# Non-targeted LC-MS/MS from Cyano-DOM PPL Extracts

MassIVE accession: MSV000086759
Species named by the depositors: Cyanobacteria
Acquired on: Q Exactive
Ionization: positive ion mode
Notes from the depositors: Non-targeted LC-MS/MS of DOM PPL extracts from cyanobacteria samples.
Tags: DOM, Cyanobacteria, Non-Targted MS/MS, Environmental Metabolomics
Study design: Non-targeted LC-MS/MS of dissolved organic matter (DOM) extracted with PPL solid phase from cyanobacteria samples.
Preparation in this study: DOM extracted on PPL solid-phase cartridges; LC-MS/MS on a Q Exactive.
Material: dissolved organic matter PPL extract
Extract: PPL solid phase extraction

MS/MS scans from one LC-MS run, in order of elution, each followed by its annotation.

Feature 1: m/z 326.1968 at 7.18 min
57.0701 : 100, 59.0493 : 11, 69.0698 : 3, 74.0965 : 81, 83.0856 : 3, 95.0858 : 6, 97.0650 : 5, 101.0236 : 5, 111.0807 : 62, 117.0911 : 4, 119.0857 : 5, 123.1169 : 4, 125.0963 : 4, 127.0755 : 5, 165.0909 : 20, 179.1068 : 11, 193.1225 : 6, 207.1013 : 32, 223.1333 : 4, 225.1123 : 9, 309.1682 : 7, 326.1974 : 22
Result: The ion is C17H28NO5+.
Annotated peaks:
- 57.0701 C4H9+
- 59.0493 C3H7O+
- 95.0858 C7H11+
- 97.0650 C6H9O+
- 101.0236 C4H5O3+
- 111.0807 C7H11O+
- 117.0911 C6H13O2+
- 119.0857 C9H11+
- 123.1169 C9H15+
- 127.0755 C7H11O2+
- 165.0909 C10H13O2+
- 179.1068 C11H15O2+
- 193.1225 C12H17O2+
- 207.1013 C12H15O3+
- 225.1123 C12H17O4+
- 309.1682 C17H25O5+ (loss of NH3)
- 326.1974 C17H28NO5+ precursor

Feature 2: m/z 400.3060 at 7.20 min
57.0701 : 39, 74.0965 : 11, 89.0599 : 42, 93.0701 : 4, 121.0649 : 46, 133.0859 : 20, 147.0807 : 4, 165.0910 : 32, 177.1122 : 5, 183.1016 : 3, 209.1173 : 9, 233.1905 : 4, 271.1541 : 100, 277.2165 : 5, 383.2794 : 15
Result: The ion is C22H42NO5+. Likely class: Benzene and substituted derivatives.
Annotated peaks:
- 57.0701 C4H9+
- 121.0649 C8H9O+
- 147.0807 C10H11O+
- 165.0910 C10H13O2+
- 209.1173 C12H17O3+
- 271.1541 C14H23O5+
- 383.2794 C22H39O5+ (loss of NH3)

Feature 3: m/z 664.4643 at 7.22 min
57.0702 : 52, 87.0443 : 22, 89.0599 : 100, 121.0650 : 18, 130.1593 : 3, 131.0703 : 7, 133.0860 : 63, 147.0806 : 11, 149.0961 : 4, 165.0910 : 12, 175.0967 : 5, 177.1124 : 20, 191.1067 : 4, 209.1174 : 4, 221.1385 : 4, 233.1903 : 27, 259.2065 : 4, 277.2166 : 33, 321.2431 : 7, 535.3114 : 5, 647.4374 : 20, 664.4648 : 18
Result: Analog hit: Nonoxynol-9 | CCCCCCCCCc1ccc(OCCOCCOCCOCCOCCOCCOCCOCCOCCO)cc1 | [M+NH4]+ | delta +30.0106 | +CH2O. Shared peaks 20, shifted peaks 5. That gives C34H62O11 ([M+NH4]+). Treat the relationship as a lead only.
Annotated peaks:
- 57.0702 C4H9+
- 87.0443 C4H7O2+
- 89.0599 C4H9O2+
- 121.0650 C8H9O+
- 131.0703 C6H11O3+
- 133.0860 C6H13O3+
- 147.0806 C10H11O+
- 149.0961 C10H13O+
- 165.0910 C10H13O2+
- 175.0967 C8H15O4+
- 177.1124 C8H17O4+
- 191.1067 C12H15O2+
- 209.1174 C12H17O3+
- 221.1385 C10H21O5+
- 277.2166 C18H29O2+
- 321.2431 C20H33O3+
- 647.4374 C34H63O11+ (loss of NH3)
- 664.4648 C34H66NO11+ precursor

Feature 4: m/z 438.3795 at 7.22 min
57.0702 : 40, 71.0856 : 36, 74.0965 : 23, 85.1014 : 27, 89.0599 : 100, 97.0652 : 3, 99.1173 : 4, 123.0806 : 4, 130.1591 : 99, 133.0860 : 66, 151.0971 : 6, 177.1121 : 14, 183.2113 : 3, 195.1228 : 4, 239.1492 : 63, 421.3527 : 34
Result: The ion is C23H52NO6+. Likely class: Organooxygen compounds.
Annotated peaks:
- 57.0702 C4H9+
- 71.0856 C5H11+
- 85.1014 C6H13+
- 99.1173 C7H15+
- 123.0806 C8H11O+
- 151.0971 C6H15O4+
- 239.1492 C10H23O6+
- 421.3527 C23H49O6+ (loss of NH3)

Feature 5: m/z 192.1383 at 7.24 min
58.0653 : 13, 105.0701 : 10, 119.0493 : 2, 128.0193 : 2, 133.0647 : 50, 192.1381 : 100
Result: The ion is C12H18NO+.
Structure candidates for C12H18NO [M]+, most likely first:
- 30% (4-acetylphenyl)methyl-trimethylazanium, CC(=O)c1ccc(C[N+](C)(C)C)cc1
- 70% not listed
Annotated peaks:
- 58.0653 C3H8N+
- 105.0701 C8H9+ (loss of C4H9NO)
- 119.0493 C8H7O+ (loss of C4H11N)
- 133.0647 C9H9O+ (loss of C3H9N)
- 192.1381 C12H18NO+ precursor
